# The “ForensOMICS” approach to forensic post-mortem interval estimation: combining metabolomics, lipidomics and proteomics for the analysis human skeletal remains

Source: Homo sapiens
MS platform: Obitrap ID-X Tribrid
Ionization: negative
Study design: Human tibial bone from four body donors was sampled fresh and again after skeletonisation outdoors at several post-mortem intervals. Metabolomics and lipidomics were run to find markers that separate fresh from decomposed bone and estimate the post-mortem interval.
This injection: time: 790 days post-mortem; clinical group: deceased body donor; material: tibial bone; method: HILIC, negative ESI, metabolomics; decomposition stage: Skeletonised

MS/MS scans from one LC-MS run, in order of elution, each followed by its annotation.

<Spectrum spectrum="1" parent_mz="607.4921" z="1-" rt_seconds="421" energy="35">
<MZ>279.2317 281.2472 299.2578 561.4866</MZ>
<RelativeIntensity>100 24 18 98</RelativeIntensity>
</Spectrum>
Ion formula C37H67O6-; adduct and structure open.
Peak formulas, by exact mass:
- 561.4866: C36H65O4-
- 299.2578: C18H35O3-
- 281.2472: C18H33O2-
- 279.2317: C18H31O2-

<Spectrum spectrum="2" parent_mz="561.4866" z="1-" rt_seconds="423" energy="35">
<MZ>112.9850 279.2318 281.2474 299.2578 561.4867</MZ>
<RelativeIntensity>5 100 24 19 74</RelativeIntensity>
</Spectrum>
Ion formula C36H65O4-; adduct and structure open.
Peak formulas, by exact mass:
- 561.4867: C36H65O4- (precursor)
- 299.2578: C18H35O3-
- 281.2474: C18H33O2-
- 279.2318: C18H31O2-

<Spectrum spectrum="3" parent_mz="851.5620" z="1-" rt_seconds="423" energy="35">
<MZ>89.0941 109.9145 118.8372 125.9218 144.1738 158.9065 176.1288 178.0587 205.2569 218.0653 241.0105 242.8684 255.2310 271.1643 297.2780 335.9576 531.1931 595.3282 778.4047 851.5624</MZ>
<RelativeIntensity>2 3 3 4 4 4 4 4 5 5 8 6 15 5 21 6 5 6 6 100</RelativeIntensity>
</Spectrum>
PI 16:0_19:0, C44H85O13P, [M-H]-; phosphatidylinositol by its class-specific fragments. Branching and the place of the chain on the backbone are not determined.
Peak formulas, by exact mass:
- 851.5624: C44H84O13P- (precursor)
- 297.2780: C19H37O2-
- 271.1643: C11H28O5P-
- 255.2310: C16H31O2-
- 241.0105: C6H10O8P-

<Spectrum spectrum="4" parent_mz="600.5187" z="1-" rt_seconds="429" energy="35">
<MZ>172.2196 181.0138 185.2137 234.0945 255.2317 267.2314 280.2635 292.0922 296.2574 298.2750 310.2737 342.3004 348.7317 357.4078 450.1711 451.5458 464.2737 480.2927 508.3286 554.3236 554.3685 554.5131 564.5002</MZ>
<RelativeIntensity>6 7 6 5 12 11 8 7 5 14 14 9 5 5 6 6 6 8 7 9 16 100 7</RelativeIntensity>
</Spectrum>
Ion formula C35H70NO6-; adduct and structure open. Likely class: Sphingolipids.
Peak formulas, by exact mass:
- 564.5002: C35H66NO4-
- 554.5131: C34H68NO4-
- 342.3004: C20H40NO3-
- 310.2737: C19H36NO2-
- 298.2750: C18H36NO2-
- 296.2574: C18H34NO2-
- 280.2635: C18H34NO-
- 267.2314: C17H31O2-
- 255.2317: C16H31O2-

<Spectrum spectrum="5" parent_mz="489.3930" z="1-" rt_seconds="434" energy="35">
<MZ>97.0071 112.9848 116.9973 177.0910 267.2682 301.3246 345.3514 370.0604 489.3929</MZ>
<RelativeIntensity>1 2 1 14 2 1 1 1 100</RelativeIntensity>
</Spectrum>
Ion formula C31H53O4-; adduct and structure open.
Peak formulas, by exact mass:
- 489.3929: C31H53O4- (precursor)
- 345.3514: C25H45-
- 267.2682: C18H35O-
- 177.0910: C11H13O2-

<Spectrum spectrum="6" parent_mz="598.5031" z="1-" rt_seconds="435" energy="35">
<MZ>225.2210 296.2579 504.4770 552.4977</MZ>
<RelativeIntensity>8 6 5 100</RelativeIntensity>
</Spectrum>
Ion formula C35H68NO6-; adduct and structure open.
Peak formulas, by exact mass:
- 552.4977: C34H66NO4-
- 504.4770: C33H62NO2-
- 296.2579: C18H34NO2-
- 225.2210: C15H29O-

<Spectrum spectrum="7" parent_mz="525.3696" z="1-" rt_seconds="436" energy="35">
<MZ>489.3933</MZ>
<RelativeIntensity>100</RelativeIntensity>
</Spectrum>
Ion formula C31H54ClO4-; adduct and structure open. This ion alone may not settle the call.
Peak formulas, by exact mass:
- 489.3933: C31H53O4-

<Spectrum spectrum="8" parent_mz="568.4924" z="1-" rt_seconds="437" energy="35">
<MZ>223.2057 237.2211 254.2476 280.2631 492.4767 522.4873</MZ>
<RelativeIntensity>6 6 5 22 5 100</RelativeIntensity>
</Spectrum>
Ion formula C34H66NO5-; adduct and structure open. Likely class: Sphingolipids.
Peak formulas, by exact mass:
- 522.4873: C33H64NO3-
- 492.4767: C32H62NO2-
- 280.2631: C18H34NO-
- 254.2476: C16H32NO-
- 237.2211: C16H29O-
- 223.2057: C15H27O-

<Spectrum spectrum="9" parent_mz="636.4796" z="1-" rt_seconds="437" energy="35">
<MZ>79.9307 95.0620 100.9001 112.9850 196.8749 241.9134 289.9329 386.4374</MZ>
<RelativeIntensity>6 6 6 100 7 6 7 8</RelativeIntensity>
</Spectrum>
Ion formula C35H67NNaO7-; adduct and structure open. This ion alone may not settle the call.
Peak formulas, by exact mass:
- 112.9850: C2H2NaO4-

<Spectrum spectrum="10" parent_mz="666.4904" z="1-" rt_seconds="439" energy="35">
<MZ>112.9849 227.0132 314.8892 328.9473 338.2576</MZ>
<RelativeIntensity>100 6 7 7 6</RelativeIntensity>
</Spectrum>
Ion formula C36H69NNaO8-; adduct and structure open. This ion alone may not settle the call.
Peak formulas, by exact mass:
- 112.9849: C2H2NaO4-

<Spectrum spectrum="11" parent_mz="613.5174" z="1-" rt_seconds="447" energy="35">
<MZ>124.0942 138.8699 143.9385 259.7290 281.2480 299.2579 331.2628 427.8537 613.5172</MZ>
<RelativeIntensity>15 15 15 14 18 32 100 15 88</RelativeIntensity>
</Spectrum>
Ion formula C40H69O4-; adduct and structure open.
Candidates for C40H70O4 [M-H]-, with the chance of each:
- CCCCCC=CCC=CCC=CCC=CCCCCCC(=O)OC(CCCCCCCCCCCCCCC)CC(=O)O (7%)
- CCC=CCC=CCC=CCC=CCCCCCCCCC(=O)OC(CCCCCCCCC)CCCCCCCC(=O)O (7%)
- CCCCCC=CCC=CCC=CCC=CCCCCCC(=O)OC(CCCCC)CCCCCCCCCCCC(=O)O (4%)
- CCCCCC=CCC=CCC=CCC=CCCCCCC(=O)OC(CCCCCCCCCC)CCCCCCC(=O)O (4%)
- CCCCCC=CCC=CCC=CCC=CCCCCCC(=O)OC(CCCCCCCC)CCCCCCCCC(=O)O (3%)
- other (75%)
Peak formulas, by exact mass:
- 613.5172: C40H69O4- (precursor)
- 331.2628: C22H35O2-
- 299.2579: C18H35O3-
- 281.2480: C18H33O2-

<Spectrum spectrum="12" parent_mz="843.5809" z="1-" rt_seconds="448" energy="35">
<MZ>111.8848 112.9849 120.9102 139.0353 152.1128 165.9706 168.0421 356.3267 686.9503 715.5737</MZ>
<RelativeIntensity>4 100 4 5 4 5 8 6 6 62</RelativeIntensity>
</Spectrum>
Ion formula C43H85N2NaO10P-; adduct and structure open. This ion alone may not settle the call.
Peak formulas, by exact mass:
- 356.3267: C23H43NNa-
- 139.0353: C2H7N2O5-
- 112.9849: C2H2NaO4-

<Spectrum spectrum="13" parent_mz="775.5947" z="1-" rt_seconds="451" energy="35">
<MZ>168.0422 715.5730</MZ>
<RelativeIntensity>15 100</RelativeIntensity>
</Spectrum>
Lipid SM 36:1;O2 (C41H83N2O6P, [M+HCOO]-); chains and positions are not fixed.
Peak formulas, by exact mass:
- 715.5730: C40H80N2O6P-
- 168.0422: C4H11NO4P-

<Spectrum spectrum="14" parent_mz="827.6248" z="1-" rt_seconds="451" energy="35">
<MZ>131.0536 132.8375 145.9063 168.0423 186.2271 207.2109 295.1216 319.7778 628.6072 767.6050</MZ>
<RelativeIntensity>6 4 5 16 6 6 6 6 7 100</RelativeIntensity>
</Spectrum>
sphingomyelin; SM 40:3;O2; C45H87N2O6P; [M+HCOO]-. Only the total of carbons and double bonds is known.
Peak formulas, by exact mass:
- 767.6050: C44H84N2O6P-
- 207.2109: C15H27-
- 168.0423: C4H11NO4P-

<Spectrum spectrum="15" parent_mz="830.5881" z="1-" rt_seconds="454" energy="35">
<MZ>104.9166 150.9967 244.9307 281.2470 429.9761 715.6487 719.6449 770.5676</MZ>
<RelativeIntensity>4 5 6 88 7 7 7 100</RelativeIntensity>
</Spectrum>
Fragments are those of a phosphatidylcholine. Mass fits PC 18:1_18:1, C44H84NO8P, as [M+HCOO]-.
Peak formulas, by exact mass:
- 770.5676: C43H81NO8P-
- 281.2470: C18H33O2-

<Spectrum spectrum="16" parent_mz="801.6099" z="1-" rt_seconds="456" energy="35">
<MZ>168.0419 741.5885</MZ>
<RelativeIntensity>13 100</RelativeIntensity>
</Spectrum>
[M+HCOO]- of SM 38:2;O2, C43H85N2O6P (rule-based lipid annotation). Only the total of carbons and double bonds is known.
Peak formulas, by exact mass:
- 741.5885: C42H82N2O6P-
- 168.0419: C4H11NO4P-

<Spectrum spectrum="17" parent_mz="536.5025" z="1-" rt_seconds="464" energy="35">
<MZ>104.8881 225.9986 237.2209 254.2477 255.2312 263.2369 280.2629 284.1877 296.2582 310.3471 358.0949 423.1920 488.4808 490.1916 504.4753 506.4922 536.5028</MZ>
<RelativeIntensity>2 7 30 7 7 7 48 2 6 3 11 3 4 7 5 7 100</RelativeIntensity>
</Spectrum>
[M-H]- of Cer 34:1;O2, C34H67NO3; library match, given at the level the spectrum supports.
Peak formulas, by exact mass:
- 536.5028: C34H66NO3- (precursor)
- 506.4922: C33H64NO2-
- 504.4753: C33H62NO2-
- 488.4808: C33H62NO-
- 296.2582: C18H34NO2-
- 280.2629: C18H34NO-
- 263.2369: C18H31O-
- 255.2312: C16H31O2-
- 254.2477: C16H32NO-
- 237.2209: C16H29O-

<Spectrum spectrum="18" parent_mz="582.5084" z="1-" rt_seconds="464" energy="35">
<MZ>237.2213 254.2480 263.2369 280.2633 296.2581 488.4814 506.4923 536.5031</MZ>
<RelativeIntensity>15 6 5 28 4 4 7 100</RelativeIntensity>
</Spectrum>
Ion formula C35H68NO5-; adduct and structure open.
Peak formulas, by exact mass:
- 536.5031: C34H66NO3-
- 506.4923: C33H64NO2-
- 488.4814: C33H62NO-
- 296.2581: C18H34NO2-
- 280.2633: C18H34NO-
- 263.2369: C18H31O-
- 254.2480: C16H32NO-
- 237.2213: C16H29O-
